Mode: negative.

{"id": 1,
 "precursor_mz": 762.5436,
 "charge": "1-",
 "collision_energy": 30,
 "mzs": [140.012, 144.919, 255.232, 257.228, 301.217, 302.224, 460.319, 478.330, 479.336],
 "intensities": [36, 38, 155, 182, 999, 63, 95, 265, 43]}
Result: Ion C44H77NO7P-, likely [M-H]- of C44H78NO7P; structure open. Confidence 0.98. RT 14.9 min.
Peak assignments: 478.330 C24H49NO6P-; 460.319 C24H47NO5P-; 301.217 C20H29O2-; 257.228 C19H29-

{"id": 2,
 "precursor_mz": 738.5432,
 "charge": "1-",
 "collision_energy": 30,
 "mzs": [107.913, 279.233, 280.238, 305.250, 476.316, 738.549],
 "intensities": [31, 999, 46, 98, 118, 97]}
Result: Tentative composition C42H77NO7P-. RT 14.9 min.
Peak assignments: 738.549 precursor; 279.233 C18H31O2-

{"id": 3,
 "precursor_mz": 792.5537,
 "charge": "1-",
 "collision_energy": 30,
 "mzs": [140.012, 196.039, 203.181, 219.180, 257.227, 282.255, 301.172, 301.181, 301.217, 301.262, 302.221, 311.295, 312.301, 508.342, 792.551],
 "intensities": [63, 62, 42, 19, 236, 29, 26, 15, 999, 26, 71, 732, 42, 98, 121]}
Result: Fragments are those of a phosphatidylethanolamine. Mass fits PE 20:0_20:5, C45H80NO8P, as [M-H]-. RT 14.9 min.
Peak assignments: 792.551 precursor; 311.295 C20H39O2-; 301.217 C20H29O2-; 257.227 C19H29-; 203.181 C15H23-; 196.039 C5H11NO5P-; 140.012 C2H7NO4P-

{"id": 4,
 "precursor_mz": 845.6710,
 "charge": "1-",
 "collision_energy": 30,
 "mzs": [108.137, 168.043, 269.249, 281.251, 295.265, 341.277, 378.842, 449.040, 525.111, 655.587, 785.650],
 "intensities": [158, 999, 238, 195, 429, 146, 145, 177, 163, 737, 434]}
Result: SM 41:1;O2, C46H93N2O6P, [M+HCOO]-; sphingomyelin by its class-specific fragments. Sum composition; the individual chains are not resolved. RT 15.0 min.
Peak assignments: 295.265 C19H35O2-; 269.249 C17H33O2-; 168.043 C4H11NO4P-

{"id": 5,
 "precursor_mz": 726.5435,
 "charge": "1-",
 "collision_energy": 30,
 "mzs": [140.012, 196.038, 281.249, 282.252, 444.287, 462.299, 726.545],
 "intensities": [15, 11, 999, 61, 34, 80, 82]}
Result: [M-H]- of PE O-36:3, C41H78NO7P. Confidence 0.98. RT 15.0 min.
Peak assignments: 726.545 precursor; 462.299 C23H45NO6P-; 281.249 C18H33O2-

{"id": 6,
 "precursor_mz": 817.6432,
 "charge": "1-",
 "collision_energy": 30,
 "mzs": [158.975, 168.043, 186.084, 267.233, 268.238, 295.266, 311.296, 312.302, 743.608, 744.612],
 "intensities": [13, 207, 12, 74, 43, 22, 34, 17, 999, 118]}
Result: [M+CH3COO]- of SM 38:1;O2, C43H87N2O6P. Confidence 0.97. RT 15.0 min.
Peak assignments: 743.608 C42H84N2O6P- (loss of C3H6O2); 267.233 C17H31O2-; 168.043 C4H11NO4P-

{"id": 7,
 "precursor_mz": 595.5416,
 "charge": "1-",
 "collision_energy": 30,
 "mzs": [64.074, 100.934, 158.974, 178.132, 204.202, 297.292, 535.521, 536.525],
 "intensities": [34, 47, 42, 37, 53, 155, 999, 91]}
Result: Ion C36H71N2O4-, likely [M+CH3COO]- of C34H68N2O2; structure open. Confidence 0.92. RT 15.0 min.
Ranked candidates for C34H68N2O2 [M+CH3COO]-: 18% N-[2-(hexadecanoylamino)ethyl]hexadecanamide, CCCCCCCCCCCCCCCC(=O)NCCNC(=O)CCCCCCCCCCCCCCC; 5% N-[1-(hexadecanoylamino)ethyl]hexadecanamide, CCCCCCCCCCCCCCCC(=O)NC(C)NC(=O)CCCCCCCCCCCCCCC; 77% something else
Peak assignments: 535.521 C34H67N2O2- (loss of C2H4O2); 297.292 C18H37N2O-

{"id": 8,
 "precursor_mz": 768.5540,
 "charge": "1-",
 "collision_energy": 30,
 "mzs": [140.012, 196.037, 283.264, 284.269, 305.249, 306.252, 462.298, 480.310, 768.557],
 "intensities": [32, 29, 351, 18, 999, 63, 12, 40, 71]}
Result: Level 3: PE 18:0_20:3 | C43H80NO8P | [M-H]-. RT 15.0 min.
Peak assignments: 768.557 precursor; 480.310 C23H47NO7P-; 305.249 C20H33O2-; 283.264 C18H35O2-

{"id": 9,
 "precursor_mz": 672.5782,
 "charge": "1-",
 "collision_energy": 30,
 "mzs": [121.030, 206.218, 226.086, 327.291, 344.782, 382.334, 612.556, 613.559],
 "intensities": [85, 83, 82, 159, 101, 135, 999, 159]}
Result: Ion C39H78NO7-, likely [M+CH3COO]- of C37H75NO5; structure open. Likely class: Sphingolipids. Confidence 0.96. RT 15.1 min.
Peak assignments: 612.556 C37H74NO5- (loss of C2H4O2); 121.030 C7H5O2-

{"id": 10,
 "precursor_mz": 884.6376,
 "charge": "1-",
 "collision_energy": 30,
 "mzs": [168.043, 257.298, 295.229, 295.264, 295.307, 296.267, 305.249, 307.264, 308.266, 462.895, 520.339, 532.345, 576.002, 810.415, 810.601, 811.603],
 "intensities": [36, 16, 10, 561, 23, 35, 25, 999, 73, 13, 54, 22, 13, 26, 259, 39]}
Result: Lipid: PC 19:1_20:2 (C47H88NO8P, [M+CH3COO]-). RT 15.1 min.
Peak assignments: 810.601 C46H85NO8P- (loss of C3H6O2); 520.339 C26H51NO7P-; 307.264 C20H35O2-; 295.264 C19H35O2-

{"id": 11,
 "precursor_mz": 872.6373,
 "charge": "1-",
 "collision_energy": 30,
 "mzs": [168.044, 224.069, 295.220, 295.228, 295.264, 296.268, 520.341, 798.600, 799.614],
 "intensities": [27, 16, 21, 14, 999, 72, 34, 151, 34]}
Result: phosphatidylcholine; PC 19:1_19:1; C46H88NO8P; [M+CH3COO]-. Chain lengths come from the fragments; sn-positions and double-bond positions are open. RT 15.1 min.
Peak assignments: 798.600 C45H85NO8P- (loss of C3H6O2); 295.264 C19H35O2-

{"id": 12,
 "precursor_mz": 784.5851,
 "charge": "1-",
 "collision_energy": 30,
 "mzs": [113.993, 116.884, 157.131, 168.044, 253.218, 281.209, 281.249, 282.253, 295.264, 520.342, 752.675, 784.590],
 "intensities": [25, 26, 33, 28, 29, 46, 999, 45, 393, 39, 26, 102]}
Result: Ion C44H83NO8P-, likely [M-H]- of C44H84NO8P; structure open. Confidence 0.98. RT 15.1 min.
Peak assignments: 784.590 precursor; 295.264 C19H35O2-; 281.249 C18H33O2-

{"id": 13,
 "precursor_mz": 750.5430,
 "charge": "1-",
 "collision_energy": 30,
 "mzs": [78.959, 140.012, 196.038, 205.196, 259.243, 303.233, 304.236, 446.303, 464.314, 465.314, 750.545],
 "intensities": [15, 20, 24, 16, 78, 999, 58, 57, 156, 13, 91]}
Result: The ion is C43H77NO7P-. Confidence 1.00. RT 15.1 min.
Peak assignments: 750.545 precursor; 464.314 C23H47NO6P-; 446.303 C23H45NO5P-; 303.233 C20H31O2-; 259.243 C19H31-

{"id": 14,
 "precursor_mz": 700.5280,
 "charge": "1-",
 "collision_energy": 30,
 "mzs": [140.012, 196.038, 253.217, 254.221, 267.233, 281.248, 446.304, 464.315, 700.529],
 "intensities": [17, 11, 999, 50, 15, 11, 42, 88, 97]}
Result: Ion C39H75NO7P-, likely [M-H]- of C39H76NO7P; structure open. Confidence 1.00. RT 15.1 min.
Peak assignments: 700.529 precursor; 464.315 C23H47NO6P-; 446.304 C23H45NO5P-; 253.217 C16H29O2-

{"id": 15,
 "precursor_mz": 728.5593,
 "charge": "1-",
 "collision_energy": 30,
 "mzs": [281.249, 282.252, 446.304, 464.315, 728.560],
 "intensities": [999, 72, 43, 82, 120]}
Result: Ion C41H79NO7P-, likely [M-H]- of C41H80NO7P; structure open. Confidence 0.99. RT 15.2 min.
Peak assignments: 728.560 precursor; 464.315 C23H47NO6P-; 446.304 C23H45NO5P-; 281.249 C18H33O2-

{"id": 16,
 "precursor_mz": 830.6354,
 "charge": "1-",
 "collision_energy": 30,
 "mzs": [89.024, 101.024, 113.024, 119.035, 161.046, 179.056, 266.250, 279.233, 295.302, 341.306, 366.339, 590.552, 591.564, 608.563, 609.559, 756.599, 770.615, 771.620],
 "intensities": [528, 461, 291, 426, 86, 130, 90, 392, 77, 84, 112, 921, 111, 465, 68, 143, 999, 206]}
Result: Ion C46H88NO11-, likely [M+CH3COO]- of C44H85NO9; structure open. Confidence 0.98. RT 15.3 min.
Peak assignments: 770.615 C44H84NO9- (loss of C2H4O2); 756.599 C43H82NO9- (loss of C3H6O2); 608.563 C38H74NO4-; 590.552 C38H72NO3-; 341.306 C21H41O3-; 295.302 C20H39O-; 279.233 C18H31O2-; 266.250 C17H32NO-; 179.056 C6H11O6-; 161.046 C6H9O5-; 119.035 C4H7O4-; 113.024 C5H5O3-; 101.024 C4H5O3-; 89.024 C3H5O3-

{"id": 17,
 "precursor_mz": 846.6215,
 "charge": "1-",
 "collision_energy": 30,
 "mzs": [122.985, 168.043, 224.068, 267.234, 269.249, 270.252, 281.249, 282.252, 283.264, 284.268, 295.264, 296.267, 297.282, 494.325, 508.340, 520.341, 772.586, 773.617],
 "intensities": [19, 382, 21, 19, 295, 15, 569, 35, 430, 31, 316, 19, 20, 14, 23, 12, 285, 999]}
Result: phosphatidylcholine; PC 36:1; C44H86NO8P; [M+CH3COO]-. RT 15.4 min.
Peak assignments: 772.586 C43H83NO8P- (loss of C3H6O2); 295.264 C19H35O2-; 283.264 C18H35O2-; 281.249 C18H33O2-; 269.249 C17H33O2-; 168.043 C4H11NO4P-

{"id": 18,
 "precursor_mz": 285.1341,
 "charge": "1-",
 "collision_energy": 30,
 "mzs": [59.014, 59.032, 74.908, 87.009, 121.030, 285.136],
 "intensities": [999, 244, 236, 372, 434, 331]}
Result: The ion is C14H21O6-. Confidence 0.92. RT 15.4 min.
Peak assignments: 285.136 precursor; 121.030 C7H5O2-; 87.009 C3H3O3-; 59.014 C2H3O2-

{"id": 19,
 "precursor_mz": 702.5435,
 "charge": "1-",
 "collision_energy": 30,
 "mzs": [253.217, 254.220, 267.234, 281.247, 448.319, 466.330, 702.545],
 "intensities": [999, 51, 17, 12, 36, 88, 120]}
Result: The ion is C39H77NO7P-. Confidence 1.00. RT 15.4 min.
Peak assignments: 702.545 precursor; 466.330 C23H49NO6P-; 253.217 C16H29O2-

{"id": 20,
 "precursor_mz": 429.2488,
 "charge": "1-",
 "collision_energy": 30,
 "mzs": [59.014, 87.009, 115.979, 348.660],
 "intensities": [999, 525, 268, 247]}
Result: The ion is C22H37O8-. Confidence 0.90. RT 15.4 min.
Peak assignments: 87.009 C3H3O3-; 59.014 C2H3O2-

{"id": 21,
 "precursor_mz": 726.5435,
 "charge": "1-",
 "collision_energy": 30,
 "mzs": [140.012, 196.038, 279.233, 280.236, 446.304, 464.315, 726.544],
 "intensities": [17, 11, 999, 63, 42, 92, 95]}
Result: Ion C41H77NO7P-, likely [M-H]- of C41H78NO7P; structure open. Confidence 1.00. RT 15.5 min.
Peak assignments: 726.544 precursor; 464.315 C23H47NO6P-; 446.304 C23H45NO5P-; 279.233 C18H31O2-

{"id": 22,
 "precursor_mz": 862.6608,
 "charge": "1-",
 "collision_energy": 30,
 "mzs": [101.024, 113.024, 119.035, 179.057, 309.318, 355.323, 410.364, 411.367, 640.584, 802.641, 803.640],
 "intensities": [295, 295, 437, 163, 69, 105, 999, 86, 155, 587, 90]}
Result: Ion C47H92NO12-, likely [M+CH3COO]- of C45H89NO10; structure open. Confidence 0.96. RT 15.5 min.
Peak assignments: 802.641 C45H88NO10- (loss of C2H4O2); 410.364 C25H48NO3-; 119.035 C4H7O4-; 113.024 C5H5O3-; 101.024 C4H5O3-

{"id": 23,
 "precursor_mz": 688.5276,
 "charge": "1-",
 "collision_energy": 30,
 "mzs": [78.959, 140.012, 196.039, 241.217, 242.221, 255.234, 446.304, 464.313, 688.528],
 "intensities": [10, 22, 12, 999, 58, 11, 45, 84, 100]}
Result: The ion is C38H75NO7P-. Confidence 0.99. RT 15.5 min.
Peak assignments: 688.528 precursor; 464.313 C23H47NO6P-; 446.304 C23H45NO5P-; 241.217 C15H29O2-

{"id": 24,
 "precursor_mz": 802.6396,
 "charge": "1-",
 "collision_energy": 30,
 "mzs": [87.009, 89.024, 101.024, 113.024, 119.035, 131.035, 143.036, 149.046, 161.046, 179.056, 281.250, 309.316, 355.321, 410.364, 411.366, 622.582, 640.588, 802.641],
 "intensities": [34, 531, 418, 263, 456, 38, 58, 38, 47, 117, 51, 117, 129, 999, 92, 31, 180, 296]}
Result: [M-H]- of HexCer 39:0;O4, C45H89NO10. Confidence 0.97. RT 15.5 min.
Peak assignments: 802.641 precursor; 640.588 C39H78NO5-; 410.364 C25H48NO3-; 355.321 C22H43O3-; 309.316 C21H41O-; 179.056 C6H11O6-; 161.046 C6H9O5-; 143.036 C6H7O4-; 119.035 C4H7O4-; 113.024 C5H5O3-; 101.024 C4H5O3-; 89.024 C3H5O3-

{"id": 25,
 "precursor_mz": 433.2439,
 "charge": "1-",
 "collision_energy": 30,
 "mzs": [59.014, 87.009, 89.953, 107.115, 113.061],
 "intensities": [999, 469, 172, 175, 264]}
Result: The ion is C21H37O9-. Another ion of the same compound would help confirm this. Confidence 0.94. RT 15.5 min.
Peak assignments: 113.061 C6H9O2-; 87.009 C3H3O3-; 59.014 C2H3O2-

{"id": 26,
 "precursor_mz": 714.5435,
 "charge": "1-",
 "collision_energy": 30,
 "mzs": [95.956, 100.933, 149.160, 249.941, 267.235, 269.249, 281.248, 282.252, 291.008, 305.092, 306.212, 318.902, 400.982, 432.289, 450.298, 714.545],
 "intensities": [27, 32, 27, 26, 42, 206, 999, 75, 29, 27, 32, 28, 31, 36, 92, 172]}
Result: Ion C40H77NO7P-, likely [M-H]- of C40H78NO7P; structure open. Likely class: Glycerophospholipids. Confidence 0.97. RT 15.5 min.
Peak assignments: 714.545 precursor; 450.298 C22H45NO6P-; 281.248 C18H33O2-; 269.249 C17H33O2-

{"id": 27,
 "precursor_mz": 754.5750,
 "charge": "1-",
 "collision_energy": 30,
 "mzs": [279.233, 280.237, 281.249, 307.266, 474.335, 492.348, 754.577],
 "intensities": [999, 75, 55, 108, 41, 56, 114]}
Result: Ion C43H81NO7P-, likely [M-H]- of C43H82NO7P; structure open. Confidence 0.99. RT 15.7 min.
Peak assignments: 754.577 precursor; 474.335 C25H49NO5P-; 281.249 C18H33O2-; 279.233 C18H31O2-

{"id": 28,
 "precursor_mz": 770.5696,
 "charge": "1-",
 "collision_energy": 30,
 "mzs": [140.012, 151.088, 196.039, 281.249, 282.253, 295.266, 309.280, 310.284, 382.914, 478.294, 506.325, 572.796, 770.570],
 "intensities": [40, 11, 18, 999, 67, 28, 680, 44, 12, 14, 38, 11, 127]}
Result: phosphatidylethanolamine; PE 18:1_20:1; C43H82NO8P; [M-H]-. RT 15.7 min.
Peak assignments: 770.570 precursor; 309.280 C20H37O2-; 281.249 C18H33O2-; 140.012 C2H7NO4P-

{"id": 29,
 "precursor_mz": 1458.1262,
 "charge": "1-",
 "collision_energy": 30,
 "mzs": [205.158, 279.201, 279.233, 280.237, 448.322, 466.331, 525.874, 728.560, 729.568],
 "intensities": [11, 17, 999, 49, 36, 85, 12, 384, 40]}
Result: The ion is C82H159N2O14P2-. Another ion of the same compound would help confirm this. Confidence 0.97. RT 15.8 min.
Peak assignments: 466.331 C23H49NO6P-; 279.233 C18H31O2-

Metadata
Organism: Caenorhabditis elegans
MS platform: Thermo Orbitrap ID-X Tribrid
Study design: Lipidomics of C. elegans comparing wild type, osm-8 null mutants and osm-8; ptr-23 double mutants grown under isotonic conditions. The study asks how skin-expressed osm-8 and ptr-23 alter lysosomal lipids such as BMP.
Material: whole worms (day 1 adults)
Medium: NGM plates with OP50, 51 mM NaCl
Method: negative mode lipidomics, C18
Time: day 1 adult
Genotype: osm-8(dr170) mutant
Project: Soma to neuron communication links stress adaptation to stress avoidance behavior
